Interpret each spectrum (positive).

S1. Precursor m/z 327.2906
81.068 20
83.084 35
95.084 27
97.100 46
109.100 20 C8H13+
111.116 27 C8H15+
121.101 16 C9H13+
123.116 15 C9H15+
125.132 15 C9H17+
135.117 18 C10H15+
149.132 20 C11H17+
163.148 16 C12H19+
245.227 51 C18H29+
263.238 100 C18H31O+
264.241 23
281.248 95 C18H33O2+
282.252 19
327.290 36 C20H39O3+ (precursor)
Interpretation: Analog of FA 18:2 ethyl ester; mass difference +18.0106, +H2O. That gives C20H39O3+. Reads as water added: a hydrated form, or a less dehydrated ion of the same compound. The formula is firmer than the structure. tR 579 s.

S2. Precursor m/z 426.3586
83.085 2 C6H11+
85.027 22
97.098 2
109.099 1
121.102 2
133.103 2
139.111 2 C9H15O+
144.102 4 C7H14NO2+
145.101 1 C11H13+
149.098 4
173.132 2 C13H17+
187.145 2
205.156 3
367.282 5
407.337 3 C25H45NO3+•
411.352 1
424.348 2
426.358 100 C25H48NO4+ (precursor)
Interpretation: Fragments are those of a acylcarnitine. Mass fits CAR 18:1, C25H47NO4, as [M+H]+. The chain is known only by its carbons and double bonds. tR 494 s.

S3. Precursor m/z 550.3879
104.106 16
124.999 8 C2H6O4P+
142.024 6
184.074 95
411.363 4
532.380 4
550.387 100 C28H57NO7P+ (precursor)
Interpretation: Fragments are those of a lysophosphatidylcholine. Mass fits LPC 20:1, C28H56NO7P, as [M+H]+. The chain is known only by its carbons and double bonds. tR 520 s.

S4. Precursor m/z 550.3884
104.106 24
121.100 4
125.000 8 C2H6O4P+
138.054 3
142.028 4
166.055 4
184.073 59 C5H15NO4P+
185.071 7
258.123 4
259.126 3
367.322 5 C23H43O3+
411.354 3
461.226 4
532.377 6 C28H55NO6P+
533.380 3
547.350 6
548.385 3
550.389 100 C28H57NO7P+ (precursor)
Interpretation: Level 3: LPC 20:1 | C28H56NO7P | [M+H]+. Double-bond position and branching are not determined. tR 521 s.

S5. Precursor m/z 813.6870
184.074 100 C5H15NO4P+
185.077 12
813.684 29 C47H94N2O6P+ (precursor)
Interpretation: Lipid: SM 42:2;O2 (C47H93N2O6P, [M+H]+). Only the total of carbons and double bonds is known. tR 614 s.

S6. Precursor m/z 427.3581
109.101 21 C8H13+
121.100 29
135.116 18 C10H15+
149.095 58 C10H13O+
149.132 27 C11H17+
151.074 55 C9H11O2+
161.132 21 C12H17+
163.148 22 C12H19+
175.150 24
177.162 66
189.165 31 C14H21+
191.106 19 C12H15O2+
191.179 20 C14H23+
203.178 25
219.175 24 C15H23O+
409.348 72 C29H45O+
410.354 27
427.357 100 C29H47O2+ (precursor)
Interpretation: Ion formula C29H47O2+; adduct and structure open. tR 507 s.

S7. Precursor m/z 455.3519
109.101 24 C8H13+
133.100 18
147.116 13 C11H15+
153.097 13
163.146 13
175.148 17 C13H19+
177.166 21
189.166 17
201.164 24 C15H21+
203.180 93 C15H23+
221.198 20
329.256 14
391.338 20 C29H43+
409.346 71 C29H45O+
410.347 25
437.342 52 C30H45O2+
438.344 18
455.353 100 C30H47O3+ (precursor)
Interpretation: Ion formula C30H47O3+; adduct and structure open. Likely class: Prenol lipids. tR 601 s.
Ranked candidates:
  Hederagenin, CC1(C)CCC2(C(=O)O)CCC3(C)C(=CCC4C5(C)CCC(O)C(C)(CO)C5CCC43C)C2C1 as [M+H-H2O]+: 25%
  Corosolic acid, CC1CCC2(C(=O)O)CCC3(C)C(=CCC4C5(C)CC(O)C(O)C(C)(C)C5CCC43C)C2C1C as [M+H-H2O]+: 9%
  oleanonic acid, CC1(C)CCC2(C(=O)O)CCC3(C)C(=CCC4C5(C)CCC(=O)C(C)(C)C5CCC43C)C2C1 as [M+H]+: 7%
  none of these: 59%

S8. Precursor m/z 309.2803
81.068 30
83.084 28
95.086 29 C7H11+
109.102 16 C8H13+
121.103 23
123.117 29 C9H15+
125.133 17 C9H17+
139.111 16 C9H15O+
147.117 27 C11H15+
167.143 14 C11H19O+
175.146 22
179.181 31
189.165 22
245.227 89 C18H29+
246.230 27
263.237 100 C18H31O+
264.241 23
309.278 83 C20H37O2+ (precursor)
Interpretation: Likely formula C20H36O2 ([M+H]+, ion C20H37O2+). Likely class: Fatty Acyls. tR 588 s.

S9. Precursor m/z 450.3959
93.067 9
135.116 8 C10H15+
137.060 88 C8H9O2+
138.064 10
151.076 10 C9H11O2+
183.042 10
309.116 6
376.320 6 C24H42NO2+
382.655 8
389.296 8
389.340 100 C26H45O2+
390.345 17
401.213 7
431.268 10
447.367 6
448.303 10
448.389 6
450.395 15 C28H52NO3+ (precursor)
Interpretation: Ion formula C28H52NO3+; adduct and structure open. tR 569 s.

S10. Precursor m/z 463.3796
149.095 6 C10H13O+
165.091 48 C10H13O2+
166.096 4
191.108 7
205.123 6 C13H17O2+
219.138 4 C14H19O2+
427.358 100 C29H47O2+
428.364 24
429.368 5
445.367 10 C29H49O3+
Interpretation: Ion formula C29H51O4+; adduct and structure open. tR 606 s.

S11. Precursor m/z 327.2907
81.068 21
83.084 34
95.084 25
97.100 51
109.100 20
111.116 32 C8H15+
121.101 18 C9H13+
123.116 16 C9H15+
125.132 17 C9H17+
135.117 19 C10H15+
149.133 20 C11H17+
163.149 16 C12H19+
245.227 57 C18H29+
263.238 100 C18H31O+
264.242 23
281.248 95 C18H33O2+
282.252 23
327.290 34 C20H39O3+ (precursor)
Interpretation: Ion formula C20H39O3+; adduct and structure open. Likely class: Fatty Acyls. tR 578 s.

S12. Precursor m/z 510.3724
142.026 100 C2H9NO4P+
147.117 6 C11H15+
161.133 7 C12H17+
369.353 42 C27H45+
370.355 11
Interpretation: C29H52NO4P, [M+H]+: CC(C)CCCC(C)C1CCC2C3CC=C4CC(OP(=O)(O)OCCN)CCC4(C)C3CCC12C or an isomer (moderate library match). tR 555 s.

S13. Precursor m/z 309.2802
81.068 12
95.084 17
97.099 16
111.116 14 C8H15+
121.101 12 C9H13+
123.116 11 C9H15+
133.101 11 C10H13+
135.117 12 C10H15+
137.095 10
149.133 17 C11H17+
165.162 11
179.178 13
221.226 9 C16H29+
245.227 71 C18H29+
246.229 13
263.238 100 C18H31O+
264.242 30
309.279 85 C20H37O2+ (precursor)
Interpretation: Likely formula C20H36O2 ([M+H]+, ion C20H37O2+). tR 589 s.

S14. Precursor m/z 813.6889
184.074 100 C5H15NO4P+
185.077 5
813.686 22 C47H94N2O6P+ (precursor)
Interpretation: Fragments are those of a sphingomyelin. Mass fits SM 42:2;O2, C47H93N2O6P, as [M+H]+. Only the total of carbons and double bonds is known. tR 605 s.

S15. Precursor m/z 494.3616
85.100 2
89.022 2
124.996 2
155.011 6 C3H8O5P+
198.053 2 C5H13NO5P+
229.048 2
322.348 44 C22H44N+
323.353 7
324.352 2
340.356 11 C22H46NO+
341.364 2
420.325 4 C22H47NO4P+
453.332 5
476.344 3
478.370 5
491.281 2
492.367 2
494.360 100 C25H53NO6P+ (precursor)
Interpretation: Tentative: LPE O-20:1 (C25H52NO6P, [M+H]+). (ether lysophosphatidylethanolamine). tR 580 s.

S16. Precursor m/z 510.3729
135.115 4
142.026 100 C2H9NO4P+
147.116 5
161.133 5 C12H17+
175.150 5
369.353 48
370.358 11
510.376 5 C29H53NO4P+ (precursor)
Interpretation: C29H52NO4P, [M+H]+: CC(C)CCCC(C)C1CCC2C3CC=C4CC(OP(=O)(O)OCCN)CCC4(C)C3CCC12C or an isomer (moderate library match). tR 554 s.

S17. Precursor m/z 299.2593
81.068 8
95.082 6
97.100 4 C7H13+
111.116 3 C8H15+
123.119 6
125.133 5 C9H17+
139.111 3 C9H15O+
141.127 24 C9H17O+
147.116 3 C11H15+
157.122 3 C9H17O2+
165.129 3
169.123 4
245.226 9 C18H29+
253.253 6 C17H33O+
263.238 15 C18H31O+
264.244 4
281.248 17 C18H33O2+
299.259 100 C18H35O3+ (precursor)
Interpretation: Ion formula C18H35O3+; adduct and structure open. tR 528 s.

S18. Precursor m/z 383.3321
107.083 6
135.116 11 C10H15+
149.133 18 C11H17+
161.133 7 C12H17+
163.148 38 C12H19+
175.147 15 C13H19+
177.163 15 C13H21+
201.164 7 C15H21+
203.179 9 C15H23+
215.177 8
233.191 11 C16H25O+
244.131 14
255.213 7
257.227 6 C19H29+
311.274 6 C23H35+
365.321 24 C27H41+
366.325 7
383.332 100 C27H43O+ (precursor)
Interpretation: Ion formula C27H43O+; adduct and structure open. tR 517 s.

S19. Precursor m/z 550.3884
104.107 21 C5H14NO+
125.000 13 C2H6O4P+
166.061 5
184.074 100
185.080 6
258.107 5
479.247 4
533.388 5
547.379 8
548.376 6
550.388 99 C28H57NO7P+ (precursor)
Interpretation: Fragments are those of a lysophosphatidylcholine. Mass fits LPC 20:1, C28H56NO7P, as [M+H]+. tR 523 s.

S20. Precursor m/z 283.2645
85.099 22
121.102 18 C9H13+
125.095 18 C8H13O+
135.116 21 C10H15+
139.112 23 C9H15O+
149.132 15 C11H17+
153.127 17 C10H17O+
157.121 20
167.143 14 C11H19O+
171.137 15 C10H19O2+
177.163 14
181.160 17
185.154 15 C11H21O2+
195.174 18 C13H23O+
247.243 58
265.254 100 C18H33O+
266.254 17
283.265 37 C18H35O2+ (precursor)
Interpretation: Ion formula C18H35O2+; adduct and structure open. tR 509 s.

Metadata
Organism or sample type: Mus musculus
Instrument: maXis
Preparation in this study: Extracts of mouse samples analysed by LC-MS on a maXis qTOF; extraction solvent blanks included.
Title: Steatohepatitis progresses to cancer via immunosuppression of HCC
